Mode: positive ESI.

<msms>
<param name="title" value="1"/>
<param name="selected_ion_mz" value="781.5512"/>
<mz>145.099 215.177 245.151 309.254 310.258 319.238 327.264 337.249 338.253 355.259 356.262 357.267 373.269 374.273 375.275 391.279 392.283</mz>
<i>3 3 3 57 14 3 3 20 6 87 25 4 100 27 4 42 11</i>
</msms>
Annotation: Unassigned. RT 5.7 min.

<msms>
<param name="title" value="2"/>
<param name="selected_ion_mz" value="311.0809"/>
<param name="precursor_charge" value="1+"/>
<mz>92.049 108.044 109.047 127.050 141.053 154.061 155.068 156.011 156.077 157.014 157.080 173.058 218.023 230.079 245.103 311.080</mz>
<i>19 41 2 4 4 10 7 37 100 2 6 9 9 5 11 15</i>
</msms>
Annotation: Composition C12H15N4O4S+; not identified further. Likely class: Benzene and substituted derivatives. RT 4.4 min.
Peak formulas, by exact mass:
92.049 = C6H6N+
108.044 = C6H6NO+
127.050 = C5H7N2O2+
154.061 = C6H8N3O2+
156.011 = C6H6NO2S+
156.077 = C6H10N3O2+
218.023 = C6H8N3O4S+ (loss of C6H7N)
245.103 = C12H13N4O2+ (loss of H2O2S)
311.080 = precursor

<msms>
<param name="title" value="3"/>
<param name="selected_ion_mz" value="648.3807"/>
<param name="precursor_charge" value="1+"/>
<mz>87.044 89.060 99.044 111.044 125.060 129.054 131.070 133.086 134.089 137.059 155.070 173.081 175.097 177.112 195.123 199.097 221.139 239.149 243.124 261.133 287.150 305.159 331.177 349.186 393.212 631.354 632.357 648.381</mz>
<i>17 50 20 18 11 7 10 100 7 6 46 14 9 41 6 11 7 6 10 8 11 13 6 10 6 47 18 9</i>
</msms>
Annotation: C28H58NO15+; most likely C28H54O15 as [M+NH4]+. No structure assigned. RT 3.9 min.
Candidates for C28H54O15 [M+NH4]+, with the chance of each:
OCCOCCOCCOCCOCCOCCOC1COC2C(OCCOCCOCCOCCOCCO)COC12 (in silico): 8%
O=C(O)CCCCC(=O)OCCOCCOCCOCCOCCOCCOCCOCCOCCOCCOCCO: 5%
other: 87%
Peak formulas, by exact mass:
87.044 = C4H7O2+
89.060 = C4H9O2+
99.044 = C5H7O2+
111.044 = C6H7O2+
125.060 = C7H9O2+
129.054 = C6H9O3+
131.070 = C6H11O3+
133.086 = C6H13O3+
155.070 = C8H11O3+
173.081 = C8H13O4+
175.097 = C8H15O4+
177.112 = C8H17O4+
195.123 = C8H19O5+
199.097 = C10H15O4+
221.139 = C10H21O5+
239.149 = C10H23O6+
243.124 = C12H19O5+
261.133 = C12H21O6+
287.150 = C14H23O6+
305.159 = C14H25O7+
331.177 = C16H27O7+
349.186 = C16H29O8+
631.354 = C28H55O15+ (loss of NH3)
648.381 = precursor

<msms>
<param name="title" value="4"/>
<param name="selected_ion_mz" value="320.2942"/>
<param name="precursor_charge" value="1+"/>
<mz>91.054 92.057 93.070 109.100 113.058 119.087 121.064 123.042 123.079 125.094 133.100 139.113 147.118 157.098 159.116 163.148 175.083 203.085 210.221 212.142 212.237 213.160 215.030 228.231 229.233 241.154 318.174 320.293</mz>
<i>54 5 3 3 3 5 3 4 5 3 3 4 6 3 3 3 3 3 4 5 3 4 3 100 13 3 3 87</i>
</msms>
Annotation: Composition C21H38NO+; not identified further. RT 4.9 min.
Candidates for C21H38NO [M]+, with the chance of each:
benzyl-(12-hydroxydodecyl)-dimethylazanium, C[N+](C)(CCCCCCCCCCCCO)Cc1ccccc1: 22%
benzyl-(2-hydroxydodecyl)-dimethylazanium, CCCCCCCCCCC(O)C[N+](C)(C)Cc1ccccc1: 17%
benzyl-(11-hydroxydodecyl)-dimethylazanium, CC(O)CCCCCCCCCC[N+](C)(C)Cc1ccccc1: 9%
other: 52%
Peak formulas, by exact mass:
91.054 = C7H7+
210.221 = C14H28N+
228.231 = C14H30NO+ (loss of C7H8)
320.293 = precursor

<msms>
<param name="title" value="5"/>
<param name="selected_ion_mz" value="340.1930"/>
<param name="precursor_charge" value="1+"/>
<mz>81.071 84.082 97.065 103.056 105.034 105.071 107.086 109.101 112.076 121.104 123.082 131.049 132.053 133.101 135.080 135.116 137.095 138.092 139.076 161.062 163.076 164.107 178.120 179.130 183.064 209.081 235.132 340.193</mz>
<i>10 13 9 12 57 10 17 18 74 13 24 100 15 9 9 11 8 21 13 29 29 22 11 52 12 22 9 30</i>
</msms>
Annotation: Composition C21H26NO3+; not identified further. RT 6.4 min.
Peak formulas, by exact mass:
81.071 = C6H9+
84.082 = C5H10N+
97.065 = C6H9O+
105.034 = C7H5O+
105.071 = C8H9+
107.086 = C8H11+
109.101 = C8H13+
112.076 = C6H10NO+
131.049 = C9H7O+
133.101 = C10H13+
135.080 = C9H11O+
135.116 = C10H15+
137.095 = C9H13O+
138.092 = C8H12NO+
139.076 = C8H11O2+
163.076 = C10H11O2+
164.107 = C10H14NO+
235.132 = C14H19O3+
340.193 = precursor

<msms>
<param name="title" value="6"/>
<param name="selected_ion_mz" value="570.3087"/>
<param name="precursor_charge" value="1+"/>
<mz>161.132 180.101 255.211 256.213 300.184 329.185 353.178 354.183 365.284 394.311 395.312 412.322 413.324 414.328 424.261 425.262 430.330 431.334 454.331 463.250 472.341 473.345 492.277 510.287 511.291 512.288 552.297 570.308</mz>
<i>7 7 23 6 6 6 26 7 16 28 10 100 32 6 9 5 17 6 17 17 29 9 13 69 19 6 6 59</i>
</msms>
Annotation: C29H48NO8S+; most likely C29H47NO8S as [M+H]+. No structure assigned. RT 4.7 min.
Peak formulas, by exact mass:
161.132 = C12H17+
180.101 = C10H14NO2+
255.211 = C19H27+
353.178 = C19H29O4S+
430.330 = C27H44NO3+
454.331 = C26H48NO3S+
463.250 = C26H39O5S+
472.341 = C29H46NO4+ (loss of H2O4S)
492.277 = C27H42NO5S+ (loss of C2H6O3)
510.287 = C27H44NO6S+ (loss of C2H4O2)
552.297 = C29H46NO7S+ (loss of H2O)
570.308 = precursor

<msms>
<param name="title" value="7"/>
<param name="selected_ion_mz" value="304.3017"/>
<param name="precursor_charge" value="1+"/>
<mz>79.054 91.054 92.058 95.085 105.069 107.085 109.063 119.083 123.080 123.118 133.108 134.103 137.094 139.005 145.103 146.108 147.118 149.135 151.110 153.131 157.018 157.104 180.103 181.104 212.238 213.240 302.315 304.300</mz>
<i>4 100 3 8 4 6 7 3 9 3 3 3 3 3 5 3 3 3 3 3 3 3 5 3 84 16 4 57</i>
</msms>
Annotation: Benzododecinium, CCCCCCCCCCCC[N+](C)(C)Cc1ccccc1 or a close isomer (C21H38N, [M]+). RT 6.4 min.
Candidates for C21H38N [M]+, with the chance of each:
Benzododecinium, CCCCCCCCCCCC[N+](C)(C)Cc1ccccc1: 46%
other: 54%
Peak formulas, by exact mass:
79.054 = C6H7+
91.054 = C7H7+
95.085 = C7H11+
105.069 = C8H9+
107.085 = C8H11+
212.238 = C14H30N+ (loss of C7H8)
304.300 = precursor

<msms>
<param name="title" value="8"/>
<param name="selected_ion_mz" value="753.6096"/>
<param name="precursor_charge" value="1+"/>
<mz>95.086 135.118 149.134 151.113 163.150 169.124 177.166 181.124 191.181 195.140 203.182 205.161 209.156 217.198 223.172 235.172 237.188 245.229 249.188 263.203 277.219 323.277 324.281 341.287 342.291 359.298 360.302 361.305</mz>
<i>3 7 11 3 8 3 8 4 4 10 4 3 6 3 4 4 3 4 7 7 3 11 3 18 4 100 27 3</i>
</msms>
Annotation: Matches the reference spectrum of Lithocholic acid. Formula C24H40O3, ion [2M+H]+, structure CC(CCC(=O)O)C1CCC2C3CCC4CC(O)CCC4(C)C3CCC12C. RT 6.8 min.
Peak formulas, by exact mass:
135.118 = C10H15+
181.124 = C11H17O2+
191.181 = C14H23+

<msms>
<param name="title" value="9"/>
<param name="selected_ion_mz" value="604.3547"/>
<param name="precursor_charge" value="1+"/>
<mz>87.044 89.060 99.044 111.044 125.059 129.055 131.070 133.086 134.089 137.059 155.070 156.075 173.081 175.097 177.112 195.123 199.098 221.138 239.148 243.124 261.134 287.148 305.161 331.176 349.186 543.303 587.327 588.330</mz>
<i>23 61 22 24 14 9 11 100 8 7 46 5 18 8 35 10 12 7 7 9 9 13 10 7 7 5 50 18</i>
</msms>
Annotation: C26H54NO14+; most likely C26H50O14 as [M+NH4]+. No structure assigned. RT 3.8 min.
Peak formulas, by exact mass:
87.044 = C4H7O2+
89.060 = C4H9O2+
99.044 = C5H7O2+
111.044 = C6H7O2+
125.059 = C7H9O2+
129.055 = C6H9O3+
131.070 = C6H11O3+
133.086 = C6H13O3+
155.070 = C8H11O3+
173.081 = C8H13O4+
175.097 = C8H15O4+
177.112 = C8H17O4+
195.123 = C8H19O5+
199.098 = C10H15O4+
221.138 = C10H21O5+
239.148 = C10H23O6+
243.124 = C12H19O5+
261.134 = C12H21O6+
287.148 = C14H23O6+
305.161 = C14H25O7+
331.176 = C16H27O7+
543.303 = C24H47O13+ (loss of C2H7NO)
587.327 = C26H51O14+ (loss of NH3)

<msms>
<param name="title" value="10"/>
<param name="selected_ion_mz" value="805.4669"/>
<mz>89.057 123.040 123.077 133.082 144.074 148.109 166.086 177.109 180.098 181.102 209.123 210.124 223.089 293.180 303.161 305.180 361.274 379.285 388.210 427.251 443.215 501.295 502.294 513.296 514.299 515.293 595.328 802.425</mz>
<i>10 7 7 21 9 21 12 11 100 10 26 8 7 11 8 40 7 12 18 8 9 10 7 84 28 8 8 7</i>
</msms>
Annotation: Unknown. RT 5.0 min.

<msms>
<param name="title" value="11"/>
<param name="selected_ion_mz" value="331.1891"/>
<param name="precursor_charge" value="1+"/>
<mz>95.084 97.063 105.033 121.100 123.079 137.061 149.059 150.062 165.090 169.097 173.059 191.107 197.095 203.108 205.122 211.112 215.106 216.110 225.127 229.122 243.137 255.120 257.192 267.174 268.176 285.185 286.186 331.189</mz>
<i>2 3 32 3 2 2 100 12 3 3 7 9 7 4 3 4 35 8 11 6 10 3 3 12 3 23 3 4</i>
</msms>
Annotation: Composition C20H27O4+; not identified further. RT 6.1 min.
Peak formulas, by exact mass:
105.033 = C7H5O+
149.059 = C9H9O2+
173.059 = C11H9O2+
191.107 = C12H15O2+
197.095 = C14H13O+
215.106 = C14H15O2+
225.127 = C16H17O+
229.122 = C15H17O2+
243.137 = C16H19O2+ (loss of C4H8O2)
267.174 = C19H23O+ (loss of CH2O2 + H2O)
285.185 = C19H25O2+ (loss of CH2O2)
331.189 = precursor

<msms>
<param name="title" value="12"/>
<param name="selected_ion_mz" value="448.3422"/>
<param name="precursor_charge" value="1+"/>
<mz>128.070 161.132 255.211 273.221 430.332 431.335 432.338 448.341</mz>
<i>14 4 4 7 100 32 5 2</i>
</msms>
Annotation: Composition C27H46NO4+; not identified further. RT 4.6 min.
Peak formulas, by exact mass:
128.070 = C6H10NO2+
273.221 = C19H29O+
430.332 = C27H44NO3+ (loss of H2O)
448.341 = precursor

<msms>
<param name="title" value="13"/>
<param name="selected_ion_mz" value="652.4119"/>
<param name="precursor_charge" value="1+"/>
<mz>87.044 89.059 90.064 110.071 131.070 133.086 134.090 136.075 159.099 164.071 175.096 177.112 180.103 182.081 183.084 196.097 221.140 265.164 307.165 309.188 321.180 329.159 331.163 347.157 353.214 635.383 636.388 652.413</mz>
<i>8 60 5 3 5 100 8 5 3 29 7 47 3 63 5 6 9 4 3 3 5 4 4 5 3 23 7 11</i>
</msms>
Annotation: Composition C28H62NO15+; not identified further. Likely class: Organooxygen compounds. RT 4.0 min.
Peak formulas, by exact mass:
87.044 = C4H7O2+
89.059 = C4H9O2+
131.070 = C6H11O3+
133.086 = C6H13O3+
164.071 = C9H10NO2+
175.096 = C8H15O4+
177.112 = C8H17O4+
182.081 = C9H12NO3+
196.097 = C10H14NO3+
221.140 = C10H21O5+
265.164 = C12H25O6+
635.383 = C28H59O15+ (loss of NH3)
652.413 = precursor

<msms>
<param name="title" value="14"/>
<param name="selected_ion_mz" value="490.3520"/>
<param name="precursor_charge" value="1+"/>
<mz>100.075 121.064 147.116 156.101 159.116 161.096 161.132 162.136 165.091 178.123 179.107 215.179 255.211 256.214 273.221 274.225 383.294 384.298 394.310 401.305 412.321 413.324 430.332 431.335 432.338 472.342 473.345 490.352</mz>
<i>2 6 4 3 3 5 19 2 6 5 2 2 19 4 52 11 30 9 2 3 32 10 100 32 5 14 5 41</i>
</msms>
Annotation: C29H48NO5+; most likely C29H47NO5 as [M+H]+. No structure assigned. Likely class: Steroids and steroid derivatives. RT 4.9 min.
Candidates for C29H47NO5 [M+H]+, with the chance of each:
CC(=O)OC1CC(CO)CNC12OC1CC3C4CCC5CC(O)CCC5(C)C4CCC3(C)C1C2C (in silico): 15%
CC(=O)OC1CCC2(C)C(CCC3C2CCC2(C)C3CC3OC4(NCC(CO)CC4O)C(C)C32)C1 (in silico): 3%
other: 82%
Peak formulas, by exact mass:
121.064 = C8H9O+
161.096 = C11H13O+
161.132 = C12H17+
165.091 = C10H13O2+
178.123 = C11H16NO+
255.211 = C19H27+
273.221 = C19H29O+
383.294 = C26H39O2+
412.321 = C27H42NO2+ (loss of C2H6O3)
430.332 = C27H44NO3+ (loss of C2H4O2)
472.342 = C29H46NO4+ (loss of H2O)
490.352 = precursor

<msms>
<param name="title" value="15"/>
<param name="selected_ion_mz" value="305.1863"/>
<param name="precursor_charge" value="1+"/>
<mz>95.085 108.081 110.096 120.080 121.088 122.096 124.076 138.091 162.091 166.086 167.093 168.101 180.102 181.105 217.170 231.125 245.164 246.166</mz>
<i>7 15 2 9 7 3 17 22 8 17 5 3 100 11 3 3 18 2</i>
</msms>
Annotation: Composition C17H25N2O3+; not identified further. RT 4.2 min.
Peak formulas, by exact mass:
95.085 = C7H11+
108.081 = C7H10N+
120.080 = C8H10N+
124.076 = C7H10NO+
138.091 = C8H12NO+
162.091 = C10H12NO+
166.086 = C9H12NO2+
180.102 = C10H14NO2+
245.164 = C15H21N2O+ (loss of C2H4O2)

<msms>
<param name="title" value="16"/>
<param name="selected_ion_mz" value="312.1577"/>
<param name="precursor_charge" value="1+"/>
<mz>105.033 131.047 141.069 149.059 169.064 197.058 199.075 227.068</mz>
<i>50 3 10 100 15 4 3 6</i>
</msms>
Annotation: Composition C19H22NO3+; not identified further. RT 6.0 min.
Peak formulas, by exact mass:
105.033 = C7H5O+
141.069 = C11H9+
149.059 = C9H9O2+
169.064 = C12H9O+
197.058 = C13H9O2+
227.068 = C14H11O3+ (loss of C5H11N)

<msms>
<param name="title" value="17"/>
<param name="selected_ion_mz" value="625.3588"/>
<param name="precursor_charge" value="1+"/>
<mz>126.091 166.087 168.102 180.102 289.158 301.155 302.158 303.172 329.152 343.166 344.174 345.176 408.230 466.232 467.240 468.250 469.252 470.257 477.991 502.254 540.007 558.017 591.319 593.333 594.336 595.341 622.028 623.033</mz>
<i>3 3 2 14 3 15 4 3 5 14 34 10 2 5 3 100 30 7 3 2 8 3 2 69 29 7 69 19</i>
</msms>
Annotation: C34H49N4O7+; most likely C34H48N4O7 as [M+H]+. No structure assigned. RT 4.5 min.
Peak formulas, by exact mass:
180.102 = C10H14NO2+
301.155 = C17H21N2O3+
344.174 = C22H22N3O+
466.232 = C26H32N3O5+
593.333 = C33H45N4O6+ (loss of CH4O)

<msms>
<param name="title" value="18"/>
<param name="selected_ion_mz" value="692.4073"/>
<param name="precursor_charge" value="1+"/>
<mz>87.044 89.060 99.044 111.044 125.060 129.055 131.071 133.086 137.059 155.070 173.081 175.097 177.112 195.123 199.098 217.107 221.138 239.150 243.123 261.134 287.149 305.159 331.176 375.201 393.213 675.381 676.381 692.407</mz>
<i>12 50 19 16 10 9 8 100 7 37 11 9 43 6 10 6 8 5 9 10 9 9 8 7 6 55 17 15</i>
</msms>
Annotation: C30H62NO16+; most likely C30H58O16 as [M+NH4]+. No structure assigned. RT 3.9 min.
Candidates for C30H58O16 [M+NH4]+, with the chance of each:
OCCOCCOCCOCCOCCOCCOC1COC2C(OCCOCCOCCOCCOCCOCCO)COC12 (in silico): 8%
O=C(O)CCCCC(=O)OCCOCCOCCOCCOCCOCCOCCOCCOCCOCCOCCOCCO: 4%
O=C(CCCCC(=O)OCCOCCOCCOCCOCCOCCO)OCCOCCOCCOCCOCCOCCO (in silico): 3%
other: 85%
Peak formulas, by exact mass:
87.044 = C4H7O2+
89.060 = C4H9O2+
99.044 = C5H7O2+
111.044 = C6H7O2+
125.060 = C7H9O2+
129.055 = C6H9O3+
131.071 = C6H11O3+
133.086 = C6H13O3+
155.070 = C8H11O3+
173.081 = C8H13O4+
175.097 = C8H15O4+
177.112 = C8H17O4+
195.123 = C8H19O5+
199.098 = C10H15O4+
217.107 = C10H17O5+
221.138 = C10H21O5+
239.150 = C10H23O6+
243.123 = C12H19O5+
261.134 = C12H21O6+
287.149 = C14H23O6+
305.159 = C14H25O7+
331.176 = C16H27O7+
375.201 = C18H31O8+
675.381 = C30H59O16+ (loss of NH3)
692.407 = precursor

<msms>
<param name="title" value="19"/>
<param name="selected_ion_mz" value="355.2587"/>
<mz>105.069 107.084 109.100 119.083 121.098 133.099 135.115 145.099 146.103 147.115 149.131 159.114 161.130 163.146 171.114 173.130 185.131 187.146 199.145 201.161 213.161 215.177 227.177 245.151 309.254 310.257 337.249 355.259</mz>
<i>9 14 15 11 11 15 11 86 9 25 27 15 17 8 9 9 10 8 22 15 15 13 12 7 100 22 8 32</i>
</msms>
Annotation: Unassigned. RT 5.7 min.

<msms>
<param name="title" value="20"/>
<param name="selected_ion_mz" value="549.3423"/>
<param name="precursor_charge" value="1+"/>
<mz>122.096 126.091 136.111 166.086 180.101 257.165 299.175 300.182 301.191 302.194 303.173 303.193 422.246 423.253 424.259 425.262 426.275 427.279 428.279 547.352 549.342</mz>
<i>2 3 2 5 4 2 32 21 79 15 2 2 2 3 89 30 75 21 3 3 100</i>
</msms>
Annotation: C32H45N4O4+; most likely C32H44N4O4 as [M+H]+. No structure assigned. RT 4.8 min.
Peak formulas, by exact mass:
166.086 = C9H12NO2+
180.101 = C10H14NO2+
299.175 = C18H23N2O2+
301.191 = C18H25N2O2+
426.275 = C25H36N3O3+
549.342 = precursor

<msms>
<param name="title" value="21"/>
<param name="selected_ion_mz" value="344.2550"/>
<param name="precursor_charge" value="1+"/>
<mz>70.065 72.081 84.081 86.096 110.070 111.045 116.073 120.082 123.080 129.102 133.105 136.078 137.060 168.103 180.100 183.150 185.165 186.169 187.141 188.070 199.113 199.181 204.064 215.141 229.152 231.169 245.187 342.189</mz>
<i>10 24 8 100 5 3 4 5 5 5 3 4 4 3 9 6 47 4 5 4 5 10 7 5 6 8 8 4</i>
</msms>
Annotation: C17H34N3O4+; most likely C17H33N3O4 as [M+H]+. No structure assigned. RT 3.7 min.
Peak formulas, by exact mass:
70.065 = C4H8N+
72.081 = C4H10N+
84.081 = C5H10N+
86.096 = C5H12N+
110.070 = C5H8N3+
129.102 = C6H13N2O+
180.100 = C10H14NO2+
183.150 = C10H19N2O+
185.165 = C10H21N2O+
188.070 = C11H10NO2+
199.181 = C11H23N2O+
215.141 = C10H19N2O3+
231.169 = C11H23N2O3+
245.187 = C12H25N2O3+ (loss of C5H9NO)

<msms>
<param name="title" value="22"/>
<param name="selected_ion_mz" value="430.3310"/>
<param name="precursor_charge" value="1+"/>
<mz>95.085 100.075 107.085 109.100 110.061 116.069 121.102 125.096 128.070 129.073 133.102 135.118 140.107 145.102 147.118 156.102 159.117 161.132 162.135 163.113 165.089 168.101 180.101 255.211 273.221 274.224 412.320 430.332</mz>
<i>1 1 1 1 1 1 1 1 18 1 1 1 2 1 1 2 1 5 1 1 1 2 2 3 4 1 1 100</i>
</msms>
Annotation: Composition C27H44NO3+; not identified further. RT 4.5 min.
Peak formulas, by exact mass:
95.085 = C7H11+
100.075 = C5H10NO+
110.061 = C6H8NO+
116.069 = C5H10NO2+
121.102 = C9H13+
128.070 = C6H10NO2+
140.107 = C8H14NO+
147.118 = C11H15+
156.102 = C8H14NO2+
159.117 = C12H15+
161.132 = C12H17+
168.101 = C9H14NO2+
180.101 = C10H14NO2+
255.211 = C19H27+
273.221 = C19H29O+
412.320 = C27H42NO2+ (loss of H2O)
430.332 = precursor

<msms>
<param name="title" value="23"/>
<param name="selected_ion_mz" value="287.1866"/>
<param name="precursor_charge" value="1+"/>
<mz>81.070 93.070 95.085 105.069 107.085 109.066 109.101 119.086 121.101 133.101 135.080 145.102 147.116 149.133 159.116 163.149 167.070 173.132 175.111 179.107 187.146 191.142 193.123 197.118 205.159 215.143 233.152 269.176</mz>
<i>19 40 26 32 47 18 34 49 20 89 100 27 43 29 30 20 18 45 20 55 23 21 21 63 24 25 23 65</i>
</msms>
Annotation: C15H27O5+; most likely C15H26O5 as [M+H]+. No structure assigned. RT 3.6 min.
Peak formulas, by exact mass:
81.070 = C6H9+
93.070 = C7H9+
95.085 = C7H11+
105.069 = C8H9+
107.085 = C8H11+
109.066 = C7H9O+
109.101 = C8H13+
119.086 = C9H11+
121.101 = C9H13+
133.101 = C10H13+
135.080 = C9H11O+
145.102 = C11H13+
147.116 = C11H15+
149.133 = C11H17+
159.116 = C12H15+
163.149 = C12H19+
173.132 = C13H17+
175.111 = C12H15O+
191.142 = C13H19O+ (loss of C2H8O4)
193.123 = C12H17O2+ (loss of C3H10O3)
197.118 = C11H17O3+ (loss of C4H10O2)
205.159 = C14H21O+ (loss of CH6O4)
215.143 = C15H19O+ (loss of H8O4)
233.152 = C15H21O2+ (loss of 3 H2O)
269.176 = C15H25O4+ (loss of H2O)

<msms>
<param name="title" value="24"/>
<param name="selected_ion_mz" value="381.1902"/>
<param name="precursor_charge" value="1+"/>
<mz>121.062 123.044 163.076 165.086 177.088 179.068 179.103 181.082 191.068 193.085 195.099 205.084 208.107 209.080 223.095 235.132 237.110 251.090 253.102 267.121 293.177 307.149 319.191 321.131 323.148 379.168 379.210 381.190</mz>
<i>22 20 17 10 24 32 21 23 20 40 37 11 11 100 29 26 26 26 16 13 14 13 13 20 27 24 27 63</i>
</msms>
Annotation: C18H30NaO7+; most likely C18H30O7 as [M+Na]+. No structure assigned. RT 13.0 min.
Peak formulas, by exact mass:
121.062 = C6H10NaO+
163.076 = C10H11O2+
177.088 = C9H14NaO2+
179.068 = C8H12NaO3+
179.103 = C9H16NaO2+
181.082 = C8H14NaO3+
191.068 = C9H12NaO3+
195.099 = C9H16NaO3+
251.090 = C11H16NaO5+
253.102 = C11H18NaO5+
307.149 = C15H24NaO5+ (loss of C3H6O2)
321.131 = C15H22NaO6+ (loss of C3H8O)
381.190 = precursor

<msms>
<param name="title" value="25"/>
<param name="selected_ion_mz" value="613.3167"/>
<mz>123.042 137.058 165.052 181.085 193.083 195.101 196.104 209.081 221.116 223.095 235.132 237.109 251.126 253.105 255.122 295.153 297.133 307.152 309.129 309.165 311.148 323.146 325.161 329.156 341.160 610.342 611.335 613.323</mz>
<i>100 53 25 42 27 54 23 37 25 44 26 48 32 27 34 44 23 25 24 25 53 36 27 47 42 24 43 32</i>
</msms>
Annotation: Unassigned. RT 12.8 min.

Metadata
Organism or sample type: Homo sapiens
Mass spectrometer: maXis
Preparation in this study: Dry fecal swabs extracted with 90% ethanol, resuspended in 50% methanol; internal standards sulfonamides; C18 reverse-phase UHPLC, Bruker maXis Impact HD, positive ESI.
Sample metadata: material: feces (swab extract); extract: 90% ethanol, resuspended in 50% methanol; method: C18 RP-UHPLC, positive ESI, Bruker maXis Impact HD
Study: feeding study
